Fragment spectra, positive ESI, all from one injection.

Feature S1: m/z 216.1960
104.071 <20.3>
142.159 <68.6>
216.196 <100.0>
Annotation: Likely formula C12H25NO2 ([M+H]+, ion C12H26NO2+). RT = 6.0 min

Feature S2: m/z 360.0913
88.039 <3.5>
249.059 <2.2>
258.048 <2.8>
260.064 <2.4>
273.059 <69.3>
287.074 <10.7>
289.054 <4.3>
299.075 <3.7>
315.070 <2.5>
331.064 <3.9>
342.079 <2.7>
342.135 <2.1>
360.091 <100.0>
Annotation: Likely formula C18H15ClFN3O2 ([M+H]+, ion C18H16ClFN3O2+). RT = 6.0 min

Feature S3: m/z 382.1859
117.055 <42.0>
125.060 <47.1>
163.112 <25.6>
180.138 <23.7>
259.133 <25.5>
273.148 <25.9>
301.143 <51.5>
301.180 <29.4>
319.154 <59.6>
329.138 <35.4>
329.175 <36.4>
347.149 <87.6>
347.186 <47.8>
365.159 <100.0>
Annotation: Composition C19H28NO7+; not identified further. RT = 6.0 min

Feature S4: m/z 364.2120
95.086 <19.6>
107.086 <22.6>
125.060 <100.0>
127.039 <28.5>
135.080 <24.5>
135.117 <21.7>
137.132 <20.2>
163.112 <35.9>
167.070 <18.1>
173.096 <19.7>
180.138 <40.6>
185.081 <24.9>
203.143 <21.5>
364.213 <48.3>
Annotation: Fragments: 185.081 C9H13O4+, 180.138 C11H18NO+, 163.112 C11H15O+, 135.080 C9H11O+, 127.039 C6H7O3+, 125.060 C7H9O2+. Composition C20H30NO5+; not identified further. RT = 6.0 min

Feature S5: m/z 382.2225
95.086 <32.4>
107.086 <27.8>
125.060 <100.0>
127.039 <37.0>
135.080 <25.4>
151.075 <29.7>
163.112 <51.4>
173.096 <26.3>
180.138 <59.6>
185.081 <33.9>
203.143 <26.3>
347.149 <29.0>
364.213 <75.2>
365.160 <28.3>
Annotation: Main product ions: 364.213 C20H30NO5+, 180.138 C11H18NO+, 163.112 C11H15O+, 125.060 C7H9O2+. Composition C20H32NO6+; not identified further. RT = 6.0 min

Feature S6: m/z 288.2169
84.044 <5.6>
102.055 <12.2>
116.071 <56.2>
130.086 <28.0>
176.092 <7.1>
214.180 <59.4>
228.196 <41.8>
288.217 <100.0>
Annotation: Composition C15H30NO4+; not identified further. RT = 6.1 min

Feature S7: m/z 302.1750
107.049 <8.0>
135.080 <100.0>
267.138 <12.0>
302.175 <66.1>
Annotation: Fragments: 267.138 C18H19O2+, 135.080 C9H11O+, 107.049 C7H7O+. Composition C18H24NO3+; not identified further. Class: Benzene and substituted derivatives. RT = 6.1 min

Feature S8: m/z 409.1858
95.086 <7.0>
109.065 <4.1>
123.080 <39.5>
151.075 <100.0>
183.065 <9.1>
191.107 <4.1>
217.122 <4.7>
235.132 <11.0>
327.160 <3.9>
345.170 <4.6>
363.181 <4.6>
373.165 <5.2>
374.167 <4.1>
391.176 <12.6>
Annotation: Main product ions: 391.176 C21H27O7+, 235.132 C14H19O3+, 151.075 C9H11O2+, 123.080 C8H11O+. Likely formula C21H28O8 ([M+H]+, ion C21H29O8+). RT = 6.1 min

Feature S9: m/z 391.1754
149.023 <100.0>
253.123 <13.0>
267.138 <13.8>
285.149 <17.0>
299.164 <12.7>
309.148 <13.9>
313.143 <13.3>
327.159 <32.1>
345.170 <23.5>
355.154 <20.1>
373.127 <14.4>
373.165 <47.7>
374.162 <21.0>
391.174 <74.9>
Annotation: Composition C21H27O7+; not identified further. RT = 6.1 min

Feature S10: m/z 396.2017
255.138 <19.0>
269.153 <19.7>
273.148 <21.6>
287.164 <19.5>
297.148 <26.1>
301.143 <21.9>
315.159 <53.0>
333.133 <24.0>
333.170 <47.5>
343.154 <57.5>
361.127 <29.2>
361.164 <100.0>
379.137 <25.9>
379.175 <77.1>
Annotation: Peaks explained: 379.175 C20H27O7+, 361.164 C20H25O6+, 343.154 C20H23O5+. Likely formula C20H26O7 ([M+NH4]+, ion C20H30NO7+). RT = 6.1 min

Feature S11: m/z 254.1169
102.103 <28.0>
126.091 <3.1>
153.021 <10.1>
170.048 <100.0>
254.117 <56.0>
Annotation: Fragment formulas: 170.048 C7H9ClN3+, 153.021 C7H6ClN2+, 102.103 C4H12N3+. Level 2: Proguanil | C11H16ClN5 | [M+H]+ | N(=C(N)N=C(N)Nc1ccc(Cl)cc1)C(C)C. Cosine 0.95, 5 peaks. RT = 6.1 min

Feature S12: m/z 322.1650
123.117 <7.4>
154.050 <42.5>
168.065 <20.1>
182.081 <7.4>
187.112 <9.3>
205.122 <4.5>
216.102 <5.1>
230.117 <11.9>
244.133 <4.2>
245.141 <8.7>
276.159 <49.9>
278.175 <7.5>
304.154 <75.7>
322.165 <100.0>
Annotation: Likely formula C17H23NO5 ([M+H]+, ion C17H24NO5+). RT = 6.2 min

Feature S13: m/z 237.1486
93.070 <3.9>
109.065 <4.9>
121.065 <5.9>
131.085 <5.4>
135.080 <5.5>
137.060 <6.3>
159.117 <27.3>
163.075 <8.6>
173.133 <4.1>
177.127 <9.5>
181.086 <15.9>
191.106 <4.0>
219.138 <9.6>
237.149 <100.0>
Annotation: Assigned ions: 181.086 C10H13O3+, 159.117 C12H15+. Likely formula C14H20O3 ([M+H]+, ion C14H21O3+). RT = 6.2 min

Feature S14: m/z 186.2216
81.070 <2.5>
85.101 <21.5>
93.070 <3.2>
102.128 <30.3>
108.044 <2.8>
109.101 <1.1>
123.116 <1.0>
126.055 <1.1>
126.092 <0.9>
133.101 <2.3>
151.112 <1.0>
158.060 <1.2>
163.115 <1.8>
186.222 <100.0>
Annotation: Composition C12H28N+; not identified further. Class: Organonitrogen compounds. RT = 6.2 min

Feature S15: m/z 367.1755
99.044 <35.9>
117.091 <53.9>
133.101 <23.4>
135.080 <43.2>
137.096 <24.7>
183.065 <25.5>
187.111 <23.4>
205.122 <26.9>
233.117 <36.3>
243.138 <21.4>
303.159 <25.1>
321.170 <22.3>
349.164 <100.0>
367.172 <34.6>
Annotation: Assigned ions: 349.164 C19H25O6+, 233.117 C14H17O3+, 135.080 C9H11O+, 117.091 C6H13O2+. Composition C19H27O7+; not identified further. RT = 6.2 min

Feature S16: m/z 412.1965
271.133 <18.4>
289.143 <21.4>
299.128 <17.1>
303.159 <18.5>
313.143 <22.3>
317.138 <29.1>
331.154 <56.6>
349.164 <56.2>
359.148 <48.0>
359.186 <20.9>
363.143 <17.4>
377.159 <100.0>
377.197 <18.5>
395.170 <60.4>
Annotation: Likely formula C20H26O8 ([M+NH4]+, ion C20H30NO8+). RT = 6.2 min

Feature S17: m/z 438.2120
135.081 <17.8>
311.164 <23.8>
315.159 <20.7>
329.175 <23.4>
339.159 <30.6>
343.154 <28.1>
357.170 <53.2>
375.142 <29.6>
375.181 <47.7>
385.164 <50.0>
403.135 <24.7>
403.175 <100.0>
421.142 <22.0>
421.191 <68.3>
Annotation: Likely formula C22H28O8 ([M+NH4]+, ion C22H32NO8+). RT = 6.3 min

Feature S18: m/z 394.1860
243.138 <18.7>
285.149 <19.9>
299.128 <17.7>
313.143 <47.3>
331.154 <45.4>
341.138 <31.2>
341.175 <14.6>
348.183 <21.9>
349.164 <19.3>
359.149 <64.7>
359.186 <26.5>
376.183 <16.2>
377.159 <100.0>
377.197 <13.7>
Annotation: Composition C20H28NO7+; not identified further. RT = 6.3 min

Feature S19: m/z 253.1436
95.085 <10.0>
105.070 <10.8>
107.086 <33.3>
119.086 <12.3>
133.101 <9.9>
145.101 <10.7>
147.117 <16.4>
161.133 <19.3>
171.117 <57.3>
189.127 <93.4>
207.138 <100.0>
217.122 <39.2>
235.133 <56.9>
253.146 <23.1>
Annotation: Composition C14H21O4+; not identified further. RT = 6.4 min

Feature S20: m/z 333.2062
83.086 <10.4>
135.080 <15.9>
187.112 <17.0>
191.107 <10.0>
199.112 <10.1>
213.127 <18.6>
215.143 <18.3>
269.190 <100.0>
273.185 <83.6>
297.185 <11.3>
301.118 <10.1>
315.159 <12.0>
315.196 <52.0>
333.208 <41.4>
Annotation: Composition C20H29O4+; not identified further. RT = 6.4 min

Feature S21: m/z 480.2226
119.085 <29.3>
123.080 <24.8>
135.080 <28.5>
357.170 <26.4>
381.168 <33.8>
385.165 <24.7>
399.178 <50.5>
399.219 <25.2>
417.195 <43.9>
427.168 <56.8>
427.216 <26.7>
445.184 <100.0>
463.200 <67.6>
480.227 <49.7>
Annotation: Likely formula C24H30O9 ([M+NH4]+, ion C24H34NO9+). RT = 6.5 min

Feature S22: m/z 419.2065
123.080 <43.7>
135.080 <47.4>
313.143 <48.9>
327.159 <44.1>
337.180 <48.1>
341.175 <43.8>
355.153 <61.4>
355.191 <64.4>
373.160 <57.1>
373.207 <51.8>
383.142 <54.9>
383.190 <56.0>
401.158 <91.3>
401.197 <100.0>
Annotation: Composition C23H31O7+; not identified further. RT = 6.5 min

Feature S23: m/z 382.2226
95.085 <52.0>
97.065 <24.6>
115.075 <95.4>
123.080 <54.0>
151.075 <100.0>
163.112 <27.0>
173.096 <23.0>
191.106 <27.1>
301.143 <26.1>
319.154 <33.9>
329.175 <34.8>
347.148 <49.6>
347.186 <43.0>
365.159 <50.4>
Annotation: Peaks explained: 151.075 C9H11O2+, 115.075 C6H11O2+. Likely formula C20H28O6 ([M+NH4]+, ion C20H32NO6+). RT = 6.5 min

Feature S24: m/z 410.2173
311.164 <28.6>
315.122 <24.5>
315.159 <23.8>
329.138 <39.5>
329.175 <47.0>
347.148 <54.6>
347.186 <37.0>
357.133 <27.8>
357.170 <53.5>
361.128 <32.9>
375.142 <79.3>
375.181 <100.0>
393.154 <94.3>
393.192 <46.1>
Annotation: Main product ions: 375.181 C21H27O6+, 357.170 C21H25O5+, 347.148 C19H23O6+, 329.175 C20H25O4+. Likely formula C21H28O7 ([M+NH4]+, ion C21H32NO7+). RT = 6.5 min

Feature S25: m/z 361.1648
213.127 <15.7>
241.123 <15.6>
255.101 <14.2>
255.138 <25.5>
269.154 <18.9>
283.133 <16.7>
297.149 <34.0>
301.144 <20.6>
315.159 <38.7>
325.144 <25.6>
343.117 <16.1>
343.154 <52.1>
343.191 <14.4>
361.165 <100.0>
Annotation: Composition C20H25O6+; not identified further. RT = 6.5 min

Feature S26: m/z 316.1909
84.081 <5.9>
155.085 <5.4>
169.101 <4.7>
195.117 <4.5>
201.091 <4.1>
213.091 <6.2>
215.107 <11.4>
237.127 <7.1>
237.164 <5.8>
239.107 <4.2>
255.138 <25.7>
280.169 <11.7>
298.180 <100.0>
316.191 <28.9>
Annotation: Fragments: 298.180 C19H24NO2+, 255.138 C17H19O2+. Likely formula C19H25NO3 ([M+H]+, ion C19H26NO3+). RT = 6.6 min

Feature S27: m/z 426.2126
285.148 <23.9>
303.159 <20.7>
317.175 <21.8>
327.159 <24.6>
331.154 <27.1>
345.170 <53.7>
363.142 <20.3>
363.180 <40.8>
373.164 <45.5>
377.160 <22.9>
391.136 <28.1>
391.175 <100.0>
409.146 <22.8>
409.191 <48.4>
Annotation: Assigned ions: 391.175 C21H27O7+, 373.164 C21H25O6+, 363.180 C20H27O6+, 345.170 C20H25O5+, 331.154 C19H23O5+, 327.159 C20H23O4+. Likely formula C21H28O8 ([M+NH4]+, ion C21H32NO8+). RT = 6.6 min

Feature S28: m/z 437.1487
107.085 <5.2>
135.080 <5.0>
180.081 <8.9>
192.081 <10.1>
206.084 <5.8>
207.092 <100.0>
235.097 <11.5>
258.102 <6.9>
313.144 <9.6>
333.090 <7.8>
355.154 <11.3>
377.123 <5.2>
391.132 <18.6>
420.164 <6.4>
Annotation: [M+H]+ of C22H21ClN6O2: Losartan carboxylic acid, CCCCc1nc(Cl)c(C(=O)O)n1Cc1ccc(-c2ccccc2-c2nn[nH]n2)cc1, or an isomer much like it. RT = 6.6 min.
Structure candidates for C22H21ClN6O2 [M+H]+, most likely first: Losartan carboxylic acid, CCCCc1nc(Cl)c(C(=O)O)n1Cc1ccc(-c2ccccc2-c2nn[nH]n2)cc1, p=0.25 | CC(=O)CCc1nc(Cl)c(CO)n1Cc1ccc(-c2ccccc2-c2nn[nH]n2)cc1 (in silico), p=0.03 | not listed, p=0.72

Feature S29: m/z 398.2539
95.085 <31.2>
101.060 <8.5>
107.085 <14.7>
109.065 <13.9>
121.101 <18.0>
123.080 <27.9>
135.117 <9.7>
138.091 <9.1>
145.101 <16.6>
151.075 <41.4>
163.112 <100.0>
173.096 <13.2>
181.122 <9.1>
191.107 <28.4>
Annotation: Composition C21H36NO6+; not identified further. RT = 6.6 min

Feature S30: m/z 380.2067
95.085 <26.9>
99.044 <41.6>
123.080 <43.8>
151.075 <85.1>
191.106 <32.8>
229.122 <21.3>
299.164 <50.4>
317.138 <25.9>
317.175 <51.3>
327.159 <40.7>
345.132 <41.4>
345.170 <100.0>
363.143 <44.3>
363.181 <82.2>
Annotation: Likely formula C20H26O6 ([M+NH4]+, ion C20H30NO6+). RT = 6.6 min

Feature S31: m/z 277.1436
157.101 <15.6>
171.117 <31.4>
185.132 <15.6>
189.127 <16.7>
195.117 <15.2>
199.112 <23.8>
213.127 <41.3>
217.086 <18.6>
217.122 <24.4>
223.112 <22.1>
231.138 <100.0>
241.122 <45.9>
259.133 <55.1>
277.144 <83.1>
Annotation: Fragments: 259.133 C16H19O3+, 241.122 C16H17O2+, 231.138 C15H19O2+, 217.122 C14H17O2+, 213.127 C15H17O+, 171.117 C13H15+. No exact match. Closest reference: Burrodin, C=C1C(=O)OC2CC(C)C3C(O)CC(=O)C3(C)CC12 ([M+H]+ 265.1434), shifted by +12.0000 (+C). Likely C16H20O4, observed as [M+H]+. The scaffold is a hypothesis. RT = 6.6 min

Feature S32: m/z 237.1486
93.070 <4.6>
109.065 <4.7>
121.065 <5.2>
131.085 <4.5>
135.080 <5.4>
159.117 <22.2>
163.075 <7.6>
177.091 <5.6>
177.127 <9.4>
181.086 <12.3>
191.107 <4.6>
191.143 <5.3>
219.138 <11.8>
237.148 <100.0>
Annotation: Fragment formulas: 219.138 C14H19O2+, 181.086 C10H13O3+, 177.127 C12H17O+, 159.117 C12H15+. Likely formula C14H20O3 ([M+H]+, ion C14H21O3+). RT = 6.7 min

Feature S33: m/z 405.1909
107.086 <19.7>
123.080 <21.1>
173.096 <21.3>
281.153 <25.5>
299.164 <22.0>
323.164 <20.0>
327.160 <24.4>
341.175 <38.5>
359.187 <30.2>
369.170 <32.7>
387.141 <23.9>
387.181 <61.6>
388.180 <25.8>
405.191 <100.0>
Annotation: Peaks explained: 387.181 C22H27O6+, 341.175 C21H25O4+. Likely formula C22H28O7 ([M+H]+, ion C22H29O7+). RT = 6.7 min

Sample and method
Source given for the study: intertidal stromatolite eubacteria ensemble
Acquired on: Q Exactive
This injection: extract: methanol (100%); material: pool water (dissolved organic matter); site: S1; setting: stromatolite barrage pool; method: C18 reverse phase, positive ESI, Q Exactive
Data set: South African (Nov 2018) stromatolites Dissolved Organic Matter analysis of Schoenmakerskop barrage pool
